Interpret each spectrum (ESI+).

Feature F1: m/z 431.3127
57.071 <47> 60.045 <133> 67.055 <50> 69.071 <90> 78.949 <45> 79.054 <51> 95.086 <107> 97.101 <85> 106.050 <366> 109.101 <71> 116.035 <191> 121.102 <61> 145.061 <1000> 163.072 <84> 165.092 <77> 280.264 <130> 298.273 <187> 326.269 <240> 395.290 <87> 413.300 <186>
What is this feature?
C22H43N2O6+; most likely C22H42N2O6 as [M+H]+. No structure assigned. RT 5.3 min.
Peak assignments: 413.300 C22H41N2O5+ (loss of H2O); 395.290 C22H39N2O4+ (loss of 2 H2O); 326.269 C19H36NO3+; 280.264 C18H34NO+; 165.092 C10H13O2+; 163.072 C5H11N2O4+; 145.061 C5H9N2O3+; 121.102 C9H13+; 116.035 C4H6NO3+; 109.101 C8H13+; 106.050 C3H8NO3+; 97.101 C7H13+; 95.086 C7H11+; 79.054 C6H7+; 69.071 C5H9+; 67.055 C5H7+; 60.045 C2H6NO+; 57.071 C4H9+
Candidates for C22H42N2O6 [M+H]+, with the chance of each: 30% N-3-hydroxy-13-methyl-hexadecanoyl glycyl-serine, CC(C)CCCCCCCCCCCC(O)CC(=O)NCC(=O)NC(CO)C(=O)O; 3% CCCCCCCCCCCCCCC(O)CC(=O)NCC(=O)NC(CO)C(=O)O (in silico); 3% CCCC(C)CCCCCCCCCC(O)CC(=O)NCC(=O)NC(CO)C(=O)O; 64% other

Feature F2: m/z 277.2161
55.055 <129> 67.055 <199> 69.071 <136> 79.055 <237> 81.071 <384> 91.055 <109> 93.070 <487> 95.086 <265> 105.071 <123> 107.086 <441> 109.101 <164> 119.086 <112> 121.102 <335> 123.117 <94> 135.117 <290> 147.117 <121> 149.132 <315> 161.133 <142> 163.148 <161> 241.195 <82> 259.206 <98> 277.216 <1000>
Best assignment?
FA 18:3;O, C18H30O3, [M+H-H2O]+ (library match). RT 5.5 min.
Peak assignments: 277.216 C18H29O2+ (precursor); 259.206 C18H27O+ (loss of H2O); 241.195 C18H25+ (loss of 2 H2O); 163.148 C12H19+; 161.133 C12H17+; 149.132 C11H17+; 147.117 C11H15+; 135.117 C10H15+; 123.117 C9H15+; 121.102 C9H13+; 119.086 C9H11+; 109.101 C8H13+; 107.086 C8H11+; 105.071 C8H9+; 95.086 C7H11+; 93.070 C7H9+; 91.055 C7H7+; 81.071 C6H9+; 79.055 C6H7+; 69.071 C5H9+; 67.055 C5H7+; 55.055 C4H7+

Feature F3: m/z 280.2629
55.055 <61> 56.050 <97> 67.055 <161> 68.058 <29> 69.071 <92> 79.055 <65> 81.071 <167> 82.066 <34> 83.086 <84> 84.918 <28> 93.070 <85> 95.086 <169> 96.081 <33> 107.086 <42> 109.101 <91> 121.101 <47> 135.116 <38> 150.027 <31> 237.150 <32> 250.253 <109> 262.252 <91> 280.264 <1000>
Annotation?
The ion is C18H34NO+. RT 4.6 min.
Peak assignments: 280.264 C18H34NO+ (precursor); 262.252 C18H32N+ (loss of H2O); 250.253 C17H32N+ (loss of CH2O); 135.116 C10H15+; 121.101 C9H13+; 109.101 C8H13+; 107.086 C8H11+; 96.081 C6H10N+; 95.086 C7H11+; 93.070 C7H9+; 83.086 C6H11+; 82.066 C5H8N+; 81.071 C6H9+; 79.055 C6H7+; 69.071 C5H9+; 67.055 C5H7+; 56.050 C3H6N+; 55.055 C4H7+

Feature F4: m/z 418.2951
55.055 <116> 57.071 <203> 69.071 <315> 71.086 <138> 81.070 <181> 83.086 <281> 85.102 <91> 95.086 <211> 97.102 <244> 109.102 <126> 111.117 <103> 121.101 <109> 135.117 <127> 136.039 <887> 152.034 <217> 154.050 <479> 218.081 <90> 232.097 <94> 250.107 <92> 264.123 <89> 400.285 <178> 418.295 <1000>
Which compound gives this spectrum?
The ion is C25H40NO4+. RT 5.8 min.
Peak assignments: 418.295 C25H40NO4+ (precursor); 400.285 C25H38NO3+ (loss of H2O); 264.123 C14H18NO4+; 250.107 C13H16NO4+; 232.097 C13H14NO3+; 218.081 C12H12NO3+; 154.050 C7H8NO3+; 152.034 C7H6NO3+; 136.039 C7H6NO2+; 135.117 C10H15+; 121.101 C9H13+; 111.117 C8H15+; 109.102 C8H13+; 97.102 C7H13+; 95.086 C7H11+; 85.102 C6H13+; 83.086 C6H11+; 81.070 C6H9+; 71.086 C5H11+; 69.071 C5H9+; 57.071 C4H9+; 55.055 C4H7+

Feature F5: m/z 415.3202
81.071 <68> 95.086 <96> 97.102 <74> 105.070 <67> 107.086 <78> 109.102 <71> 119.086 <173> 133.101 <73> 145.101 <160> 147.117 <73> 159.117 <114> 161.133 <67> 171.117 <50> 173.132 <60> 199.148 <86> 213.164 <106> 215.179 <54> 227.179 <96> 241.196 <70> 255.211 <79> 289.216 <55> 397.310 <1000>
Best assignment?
trihydroxycholestanoic acid, C27H46O5, [M+H-2H2O]+, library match (level 2). SMILES CC(CCCC(C)C1CCC2C3C(O)CC4CC(O)CCC4(C)C3CC(O)C12C)C(=O)O. RT 4.9 min.
Peak assignments: 397.310 C27H41O2+ (loss of H2O); 289.216 C19H29O2+; 255.211 C19H27+; 241.196 C18H25+; 227.179 C17H23+; 215.179 C16H23+; 213.164 C16H21+; 199.148 C15H19+; 173.132 C13H17+; 171.117 C13H15+; 161.133 C12H17+; 159.117 C12H15+; 147.117 C11H15+; 145.101 C11H13+; 133.101 C10H13+; 119.086 C9H11+; 109.102 C8H13+; 107.086 C8H11+; 105.070 C8H9+; 95.086 C7H11+

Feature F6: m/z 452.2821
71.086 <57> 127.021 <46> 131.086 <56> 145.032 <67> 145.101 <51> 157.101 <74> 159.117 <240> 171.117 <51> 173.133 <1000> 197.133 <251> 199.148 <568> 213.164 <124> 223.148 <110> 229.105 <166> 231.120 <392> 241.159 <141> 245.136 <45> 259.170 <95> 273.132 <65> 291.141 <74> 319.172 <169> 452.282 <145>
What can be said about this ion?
Level 4: C25H42NO4S+. RT 4.6 min.
Peak assignments: 452.282 C25H42NO4S+ (precursor); 319.172 C19H27O2S+; 291.141 C17H23O2S+; 259.170 C17H23O2+; 245.136 C16H21S+; 241.159 C17H21O+; 231.120 C15H19S+; 229.105 C15H17S+; 223.148 C17H19+; 213.164 C16H21+; 199.148 C15H19+; 197.133 C15H17+; 173.133 C13H17+; 171.117 C13H15+; 159.117 C12H15+; 157.101 C12H13+; 145.101 C11H13+; 145.032 C6H9O2S+; 131.086 C10H11+; 127.021 C6H7OS+; 71.086 C5H11+

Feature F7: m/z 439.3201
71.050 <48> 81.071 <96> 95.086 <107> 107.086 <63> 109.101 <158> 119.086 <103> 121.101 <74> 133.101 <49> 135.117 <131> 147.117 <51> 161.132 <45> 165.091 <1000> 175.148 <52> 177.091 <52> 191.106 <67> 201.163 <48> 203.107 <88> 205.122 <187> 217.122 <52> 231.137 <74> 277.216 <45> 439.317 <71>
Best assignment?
The ion is C29H43O3+. RT 5.5 min.
Peak assignments: 439.317 C29H43O3+ (precursor); 277.216 C18H29O2+; 217.122 C14H17O2+; 205.122 C13H17O2+; 203.107 C13H15O2+; 191.106 C12H15O2+; 177.091 C11H13O2+; 175.148 C13H19+; 165.091 C10H13O2+; 161.132 C12H17+; 147.117 C11H15+; 135.117 C10H15+; 133.101 C10H13+; 121.101 C9H13+; 119.086 C9H11+; 109.101 C8H13+; 107.086 C8H11+; 95.086 C7H11+; 81.071 C6H9+; 71.050 C4H7O+

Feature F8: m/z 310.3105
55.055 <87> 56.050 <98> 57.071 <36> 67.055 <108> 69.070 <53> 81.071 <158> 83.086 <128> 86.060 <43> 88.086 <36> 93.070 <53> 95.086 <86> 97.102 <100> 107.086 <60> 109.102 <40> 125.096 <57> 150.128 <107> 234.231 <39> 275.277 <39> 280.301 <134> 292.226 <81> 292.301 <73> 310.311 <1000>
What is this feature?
The ion is C20H40NO+. RT 5.4 min.
Peak assignments: 310.311 C20H40NO+ (precursor); 292.301 C20H38N+ (loss of H2O); 280.301 C19H38N+ (loss of CH2O); 150.128 C10H16N+; 125.096 C8H13O+; 109.102 C8H13+; 107.086 C8H11+; 97.102 C7H13+; 95.086 C7H11+; 93.070 C7H9+; 86.060 C4H8NO+; 83.086 C6H11+; 81.071 C6H9+; 69.070 C5H9+; 67.055 C5H7+; 57.071 C4H9+; 56.050 C3H6N+; 55.055 C4H7+

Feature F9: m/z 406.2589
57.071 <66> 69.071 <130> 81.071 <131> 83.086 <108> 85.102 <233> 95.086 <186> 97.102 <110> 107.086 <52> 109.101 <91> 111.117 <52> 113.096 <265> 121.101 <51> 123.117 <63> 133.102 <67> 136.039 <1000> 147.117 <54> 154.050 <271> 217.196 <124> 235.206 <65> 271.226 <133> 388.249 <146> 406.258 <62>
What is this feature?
C23H36NO5+; most likely C23H35NO5 as [M+H]+. No structure assigned. RT 5.4 min.
Peak assignments: 406.258 C23H36NO5+ (precursor); 388.249 C23H34NO4+ (loss of H2O); 235.206 C16H27O+; 217.196 C16H25+; 154.050 C7H8NO3+; 147.117 C11H15+; 136.039 C7H6NO2+; 133.102 C10H13+; 123.117 C9H15+; 121.101 C9H13+; 113.096 C7H13O+; 111.117 C8H15+; 109.101 C8H13+; 107.086 C8H11+; 97.102 C7H13+; 95.086 C7H11+; 85.102 C6H13+; 83.086 C6H11+; 81.071 C6H9+; 69.071 C5H9+; 57.071 C4H9+

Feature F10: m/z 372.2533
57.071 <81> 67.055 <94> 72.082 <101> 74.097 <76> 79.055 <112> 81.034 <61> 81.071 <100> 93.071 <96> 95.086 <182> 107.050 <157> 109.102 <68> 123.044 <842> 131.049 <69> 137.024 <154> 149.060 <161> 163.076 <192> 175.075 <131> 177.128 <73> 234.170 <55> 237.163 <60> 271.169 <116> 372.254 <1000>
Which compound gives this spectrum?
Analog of guineensine (CC(C)CNC(=O)C=CC=CCCCCCCC=Cc1ccc2c(c1)OCO2); mass difference -12.0000, -C. Ion C23H34NO3+, neutral C23H33NO3. The scaffold is a hypothesis. RT 5.1 min.
Peak assignments: 372.254 C23H34NO3+ (precursor); 271.169 C18H23O2+; 175.075 C11H11O2+; 163.076 C10H11O2+; 149.060 C9H9O2+; 131.049 C9H7O+; 123.044 C7H7O2+; 109.102 C8H13+; 107.050 C7H7O+; 95.086 C7H11+; 93.071 C7H9+; 81.071 C6H9+; 81.034 C5H5O+; 79.055 C6H7+; 74.097 C4H12N+; 67.055 C5H7+; 57.071 C4H9+

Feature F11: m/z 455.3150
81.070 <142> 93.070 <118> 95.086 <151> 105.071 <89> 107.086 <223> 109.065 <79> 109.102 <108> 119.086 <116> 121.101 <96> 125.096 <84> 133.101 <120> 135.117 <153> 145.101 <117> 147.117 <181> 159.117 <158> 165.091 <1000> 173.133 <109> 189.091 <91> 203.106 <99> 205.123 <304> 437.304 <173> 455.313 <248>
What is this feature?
The ion is C29H43O4+. RT 4.5 min.
Peak assignments: 455.313 C29H43O4+ (precursor); 205.123 C13H17O2+; 203.106 C13H15O2+; 189.091 C12H13O2+; 173.133 C13H17+; 165.091 C10H13O2+; 159.117 C12H15+; 147.117 C11H15+; 145.101 C11H13+; 135.117 C10H15+; 133.101 C10H13+; 125.096 C8H13O+; 121.101 C9H13+; 119.086 C9H11+; 109.102 C8H13+; 109.065 C7H9O+; 107.086 C8H11+; 105.071 C8H9+; 95.086 C7H11+; 93.070 C7H9+; 81.070 C6H9+

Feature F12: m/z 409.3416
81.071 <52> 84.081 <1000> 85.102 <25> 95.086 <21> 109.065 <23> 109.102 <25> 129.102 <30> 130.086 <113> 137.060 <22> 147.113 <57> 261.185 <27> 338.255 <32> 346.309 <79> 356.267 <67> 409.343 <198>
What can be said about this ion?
C24H45N2O3+; most likely C24H44N2O3 as [M+H]+. No structure assigned. RT 5.0 min.
Peak assignments: 409.343 C24H45N2O3+ (precursor); 147.113 C6H15N2O2+; 130.086 C6H12NO2+; 84.081 C5H10N+; 81.071 C6H9+

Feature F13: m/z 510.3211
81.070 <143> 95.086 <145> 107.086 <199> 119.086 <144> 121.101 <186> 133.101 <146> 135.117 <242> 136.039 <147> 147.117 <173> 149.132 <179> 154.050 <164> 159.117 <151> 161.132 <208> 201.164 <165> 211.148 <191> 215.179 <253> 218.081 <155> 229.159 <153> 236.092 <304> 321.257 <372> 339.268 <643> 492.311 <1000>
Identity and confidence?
Tentative composition C31H44NO5+. RT 5.1 min.
Peak assignments: 492.311 C31H42NO4+ (loss of H2O); 339.268 C24H35O+; 321.257 C24H33+; 236.092 C12H14NO4+; 229.159 C16H21O+; 218.081 C12H12NO3+; 215.179 C16H23+; 211.148 C16H19+; 201.164 C15H21+; 161.132 C12H17+; 159.117 C12H15+; 154.050 C7H8NO3+; 149.132 C11H17+; 147.117 C11H15+; 136.039 C7H6NO2+; 135.117 C10H15+; 133.101 C10H13+; 121.101 C9H13+; 119.086 C9H11+; 107.086 C8H11+; 95.086 C7H11+; 81.070 C6H9+

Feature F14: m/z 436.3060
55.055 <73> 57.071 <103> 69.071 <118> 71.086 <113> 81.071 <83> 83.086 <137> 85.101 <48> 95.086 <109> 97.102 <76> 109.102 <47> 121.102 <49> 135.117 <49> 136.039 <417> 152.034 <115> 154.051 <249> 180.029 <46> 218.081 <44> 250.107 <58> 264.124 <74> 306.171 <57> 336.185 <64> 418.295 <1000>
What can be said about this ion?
C25H42NO5+; most likely C25H41NO5 as [M+H]+. No structure assigned. RT 5.8 min.
Peak assignments: 418.295 C25H40NO4+ (loss of H2O); 306.171 C17H24NO4+; 264.124 C14H18NO4+; 250.107 C13H16NO4+; 218.081 C12H12NO3+; 180.029 C8H6NO4+; 154.051 C7H8NO3+; 152.034 C7H6NO3+; 136.039 C7H6NO2+; 135.117 C10H15+; 121.102 C9H13+; 109.102 C8H13+; 97.102 C7H13+; 95.086 C7H11+; 85.101 C6H13+; 83.086 C6H11+; 81.071 C6H9+; 71.086 C5H11+; 69.071 C5H9+; 57.071 C4H9+; 55.055 C4H7+
Candidates for C25H41NO5 [M+H]+, with the chance of each: 7% CCCCCCC(O)CCCCCCCCCCC(=O)Nc1ccc(O)c(C(=O)O)c1 (in silico); 3% CCCCCCCCCCCCC(O)CCCCC(=O)Nc1ccc(O)c(C(=O)O)c1 (in silico); 90% other

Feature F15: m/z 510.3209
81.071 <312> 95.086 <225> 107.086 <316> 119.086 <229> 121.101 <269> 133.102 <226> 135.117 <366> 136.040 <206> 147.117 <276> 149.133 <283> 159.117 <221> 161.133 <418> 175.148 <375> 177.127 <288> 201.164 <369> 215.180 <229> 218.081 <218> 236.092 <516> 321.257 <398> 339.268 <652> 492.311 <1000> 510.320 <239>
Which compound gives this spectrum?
Tentative composition C31H44NO5+. RT 4.5 min.
Peak assignments: 510.320 C31H44NO5+ (precursor); 492.311 C31H42NO4+ (loss of H2O); 339.268 C24H35O+; 321.257 C24H33+; 236.092 C12H14NO4+; 218.081 C12H12NO3+; 215.180 C16H23+; 201.164 C15H21+; 177.127 C12H17O+; 175.148 C13H19+; 161.133 C12H17+; 159.117 C12H15+; 149.133 C11H17+; 147.117 C11H15+; 136.040 C7H6NO2+; 135.117 C10H15+; 133.102 C10H13+; 121.101 C9H13+; 119.086 C9H11+; 107.086 C8H11+; 95.086 C7H11+; 81.071 C6H9+

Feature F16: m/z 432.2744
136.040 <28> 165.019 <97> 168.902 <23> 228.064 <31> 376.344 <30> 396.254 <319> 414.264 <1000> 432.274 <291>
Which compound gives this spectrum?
Tentative composition C25H38NO5+. RT 5.8 min.
Peak assignments: 432.274 C25H38NO5+ (precursor); 414.264 C25H36NO4+ (loss of H2O); 396.254 C25H34NO3+ (loss of 2 H2O); 165.019 C8H5O4+

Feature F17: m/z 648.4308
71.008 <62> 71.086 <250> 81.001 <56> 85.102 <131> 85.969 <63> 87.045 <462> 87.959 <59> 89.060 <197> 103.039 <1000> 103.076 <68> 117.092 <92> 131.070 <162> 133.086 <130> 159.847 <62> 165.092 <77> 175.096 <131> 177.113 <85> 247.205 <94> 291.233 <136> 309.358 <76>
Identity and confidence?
C33H62NO11+; most likely C33H58O11 as [M+NH4]+. No structure assigned. RT 5.7 min.
Peak assignments: 291.233 C19H31O2+; 177.113 C8H17O4+; 175.096 C8H15O4+; 165.092 C10H13O2+; 133.086 C6H13O3+; 131.070 C6H11O3+; 117.092 C6H13O2+; 103.076 C5H11O2+; 103.039 C4H7O3+; 89.060 C4H9O2+; 87.045 C4H7O2+; 85.102 C6H13+; 71.086 C5H11+
Candidates for C33H58O11 [M+NH4]+, with the chance of each: 11% CCCCCCCCCc1ccc(OCCOCCOCCOCCOCCOCCOCCOCCOCC(=O)O)cc1 (in silico); 5% CCC(C)CCC(CC)c1ccc(OCCOCCOCCOCCOCCOCCOCCOCCOCC(=O)O)cc1; 84% other

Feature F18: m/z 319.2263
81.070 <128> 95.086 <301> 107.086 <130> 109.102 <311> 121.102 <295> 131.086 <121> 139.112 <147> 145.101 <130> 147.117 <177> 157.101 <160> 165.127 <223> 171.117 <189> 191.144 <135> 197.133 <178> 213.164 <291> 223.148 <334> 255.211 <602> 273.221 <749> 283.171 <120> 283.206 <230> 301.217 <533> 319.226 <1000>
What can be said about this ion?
The ion is C20H31O3+. RT 4.8 min.
Peak assignments: 319.226 C20H31O3+ (precursor); 301.217 C20H29O2+ (loss of H2O); 283.206 C20H27O+ (loss of 2 H2O); 273.221 C19H29O+ (loss of CH2O2); 255.211 C19H27+ (loss of CH2O2 + H2O); 223.148 C17H19+ (loss of C3H12O3); 213.164 C16H21+; 191.144 C13H19O+; 171.117 C13H15+; 165.127 C11H17O+; 157.101 C12H13+; 147.117 C11H15+; 145.101 C11H13+; 139.112 C9H15O+; 131.086 C10H11+; 121.102 C9H13+; 109.102 C8H13+; 107.086 C8H11+; 95.086 C7H11+; 81.070 C6H9+
Candidates, with the chance of each: 30% Steviol, C=C1CC23CCC4C(C)(C(=O)O)CCCC4(C)C2CCC1(O)C3 as [M+H]+; 27% Isosteviol, CC12CCC3C(CCC4C(C)(C(=O)O)CCCC34C)(CC1=O)C2 as [M+H]+; 5% C=C1CCC2C(C)(C(=O)O)CCCC2(C)C1CCC(=CCO)CO as [M+H-H2O]+; 38% other

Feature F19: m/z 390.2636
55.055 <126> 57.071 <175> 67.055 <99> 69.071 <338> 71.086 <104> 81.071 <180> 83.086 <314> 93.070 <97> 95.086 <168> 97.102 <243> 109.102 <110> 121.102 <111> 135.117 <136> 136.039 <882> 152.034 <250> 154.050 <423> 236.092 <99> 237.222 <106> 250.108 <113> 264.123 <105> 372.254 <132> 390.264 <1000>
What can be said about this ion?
C23H36NO4+; most likely C23H35NO4 as [M+H]+. No structure assigned. RT 5.3 min.
Peak assignments: 390.264 C23H36NO4+ (precursor); 372.254 C23H34NO3+ (loss of H2O); 264.123 C14H18NO4+; 250.108 C13H16NO4+; 237.222 C16H29O+; 236.092 C12H14NO4+; 154.050 C7H8NO3+; 152.034 C7H6NO3+; 136.039 C7H6NO2+; 135.117 C10H15+; 121.102 C9H13+; 109.102 C8H13+; 97.102 C7H13+; 95.086 C7H11+; 93.070 C7H9+; 83.086 C6H11+; 81.071 C6H9+; 71.086 C5H11+; 69.071 C5H9+; 67.055 C5H7+; 57.071 C4H9+; 55.055 C4H7+

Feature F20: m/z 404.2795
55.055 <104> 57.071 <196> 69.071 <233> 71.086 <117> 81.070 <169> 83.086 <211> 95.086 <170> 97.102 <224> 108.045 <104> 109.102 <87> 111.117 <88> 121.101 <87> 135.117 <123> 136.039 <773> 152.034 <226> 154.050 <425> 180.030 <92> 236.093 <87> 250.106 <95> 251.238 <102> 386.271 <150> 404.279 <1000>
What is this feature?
The ion is C24H38NO4+. RT 5.5 min.
Peak assignments: 404.279 C24H38NO4+ (precursor); 386.271 C24H36NO3+ (loss of H2O); 251.238 C17H31O+; 236.093 C12H14NO4+; 180.030 C8H6NO4+; 154.050 C7H8NO3+; 152.034 C7H6NO3+; 136.039 C7H6NO2+; 135.117 C10H15+; 121.101 C9H13+; 111.117 C8H15+; 109.102 C8H13+; 108.045 C6H6NO+; 97.102 C7H13+; 95.086 C7H11+; 83.086 C6H11+; 81.070 C6H9+; 71.086 C5H11+; 69.071 C5H9+; 57.071 C4H9+; 55.055 C4H7+

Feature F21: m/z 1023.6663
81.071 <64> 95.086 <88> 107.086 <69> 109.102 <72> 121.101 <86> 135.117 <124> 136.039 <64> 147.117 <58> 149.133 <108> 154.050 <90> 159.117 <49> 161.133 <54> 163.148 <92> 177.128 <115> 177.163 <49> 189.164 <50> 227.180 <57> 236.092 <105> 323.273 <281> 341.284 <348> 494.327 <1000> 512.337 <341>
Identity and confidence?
The ion is C62H91N2O10+. Likely class: Steroids and steroid derivatives. RT 5.7 min.
Peak assignments: 512.337 C31H46NO5+; 494.327 C31H44NO4+; 341.284 C24H37O+; 323.273 C24H35+; 236.092 C12H14NO4+; 227.180 C17H23+; 189.164 C14H21+; 177.163 C13H21+; 177.128 C12H17O+; 163.148 C12H19+; 161.133 C12H17+; 159.117 C12H15+; 154.050 C7H8NO3+; 149.133 C11H17+; 147.117 C11H15+; 136.039 C7H6NO2+; 135.117 C10H15+; 121.101 C9H13+; 109.102 C8H13+; 107.086 C8H11+; 95.086 C7H11+; 81.071 C6H9+

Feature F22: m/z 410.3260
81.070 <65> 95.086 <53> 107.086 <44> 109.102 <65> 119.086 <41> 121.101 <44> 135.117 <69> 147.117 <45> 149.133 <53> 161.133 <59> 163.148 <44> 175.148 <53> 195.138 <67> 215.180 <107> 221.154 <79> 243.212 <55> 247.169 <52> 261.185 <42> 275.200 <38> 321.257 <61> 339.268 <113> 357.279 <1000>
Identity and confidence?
ChenoDeoxyCholic acid, CC(CCC(=O)O)C1CCC2C3C(O)CC4CC(O)CCC4(C)C3CCC12C or a close isomer (C24H40O4, [M+NH4]+). RT 4.9 min.
Peak assignments: 357.279 C24H37O2+ (loss of 2 H2O + NH3); 339.268 C24H35O+ (loss of H9NO3); 221.154 C14H21O2+; 215.180 C16H23+; 195.138 C12H19O2+; 175.148 C13H19+; 163.148 C12H19+; 161.133 C12H17+; 149.133 C11H17+; 147.117 C11H15+; 135.117 C10H15+; 121.101 C9H13+; 119.086 C9H11+; 109.102 C8H13+; 107.086 C8H11+; 95.086 C7H11+; 81.070 C6H9+
Candidates for C24H40O4 [M+NH4]+, with the chance of each: 30% Deoxycholic acid, CC(CCC(=O)O)C1CCC2C3CCC4CC(O)CCC4(C)C3CC(O)C12C; 11% ChenoDeoxyCholic acid, CC(CCC(=O)O)C1CCC2C3C(O)CC4CC(O)CCC4(C)C3CCC12C; 9% Hyodeoxycholic acid, CC(CCC(=O)O)C1CCC2C3CC(O)C4CC(O)CCC4(C)C3CCC12C; 5% 11beta,12beta-Dihydroxy-5beta-cholan-24-oic Acid, CC(CCC(=O)O)C1CCC2C3CCC4CCCCC4(C)C3C(O)C(O)C12C; 5% CC(CCC(=O)O)C1CCC2C3CCC4CC(O)CCC4(C)C3C(O)CC12C; 40% other

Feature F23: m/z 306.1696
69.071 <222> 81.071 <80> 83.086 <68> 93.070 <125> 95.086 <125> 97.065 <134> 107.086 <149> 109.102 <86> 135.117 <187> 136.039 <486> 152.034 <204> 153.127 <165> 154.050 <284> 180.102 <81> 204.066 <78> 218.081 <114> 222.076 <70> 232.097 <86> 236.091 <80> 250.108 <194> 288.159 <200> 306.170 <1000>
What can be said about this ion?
C17H24NO4+; most likely C17H23NO4 as [M+H]+. No structure assigned. RT 4.8 min.
Peak assignments: 306.170 C17H24NO4+ (precursor); 288.159 C17H22NO3+ (loss of H2O); 250.108 C13H16NO4+ (loss of C4H8); 236.091 C12H14NO4+ (loss of C5H10); 232.097 C13H14NO3+ (loss of C4H10O); 222.076 C11H12NO4+ (loss of C6H12); 218.081 C12H12NO3+ (loss of C5H12O); 204.066 C11H10NO3+; 180.102 C10H14NO2+; 154.050 C7H8NO3+; 153.127 C10H17O+; 152.034 C7H6NO3+; 136.039 C7H6NO2+; 135.117 C10H15+; 109.102 C8H13+; 107.086 C8H11+; 97.065 C6H9O+; 95.086 C7H11+; 93.070 C7H9+; 83.086 C6H11+; 81.071 C6H9+; 69.071 C5H9+

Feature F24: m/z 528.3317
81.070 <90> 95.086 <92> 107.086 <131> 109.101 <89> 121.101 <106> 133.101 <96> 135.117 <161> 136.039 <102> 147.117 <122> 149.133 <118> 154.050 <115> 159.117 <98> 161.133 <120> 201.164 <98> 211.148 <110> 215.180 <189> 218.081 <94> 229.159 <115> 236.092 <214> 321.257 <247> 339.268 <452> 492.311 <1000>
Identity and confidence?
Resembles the [M+H]+ spectrum of Tyr-DCA (CC(CCC(=O)NC(Cc1ccc(O)cc1)C(=O)O)C1CCC2C3CCC4CC(O)CCC4(C)C3CC(O)C12C, m/z 556.3633); the precursor differs by -C2H4. Ion C31H46NO6+, neutral C31H45NO6. The link is tentative. RT 5.1 min.
Peak assignments: 492.311 C31H42NO4+ (loss of 2 H2O); 339.268 C24H35O+; 321.257 C24H33+; 236.092 C12H14NO4+; 229.159 C16H21O+; 215.180 C16H23+; 211.148 C16H19+; 201.164 C15H21+; 161.133 C12H17+; 159.117 C12H15+; 154.050 C7H8NO3+; 149.133 C11H17+; 147.117 C11H15+; 135.117 C10H15+; 133.101 C10H13+; 121.101 C9H13+; 109.101 C8H13+; 107.086 C8H11+; 95.086 C7H11+; 81.070 C6H9+

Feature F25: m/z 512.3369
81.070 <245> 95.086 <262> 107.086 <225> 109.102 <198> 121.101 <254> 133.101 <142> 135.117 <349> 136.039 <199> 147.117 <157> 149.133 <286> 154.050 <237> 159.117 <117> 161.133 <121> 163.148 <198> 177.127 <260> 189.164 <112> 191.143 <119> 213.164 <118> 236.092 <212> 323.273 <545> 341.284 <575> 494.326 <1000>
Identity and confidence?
The ion is C31H46NO5+. Likely class: Steroids and steroid derivatives. RT 5.8 min.
Peak assignments: 494.326 C31H44NO4+ (loss of H2O); 341.284 C24H37O+; 323.273 C24H35+; 236.092 C12H14NO4+; 213.164 C16H21+; 191.143 C13H19O+; 189.164 C14H21+; 177.127 C12H17O+; 163.148 C12H19+; 161.133 C12H17+; 159.117 C12H15+; 154.050 C7H8NO3+; 149.133 C11H17+; 147.117 C11H15+; 136.039 C7H6NO2+; 135.117 C10H15+; 133.101 C10H13+; 121.101 C9H13+; 109.102 C8H13+; 107.086 C8H11+; 95.086 C7H11+; 81.070 C6H9+

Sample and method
Organism: Homo sapiens
Instrument: Q Exactive
Treatment: anti-inflammatory diet
Time: visit T1
Material: feces
Method: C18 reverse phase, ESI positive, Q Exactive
Extract: methanol-water (1:1)
Clinical group: rheumatoid arthritis
Project: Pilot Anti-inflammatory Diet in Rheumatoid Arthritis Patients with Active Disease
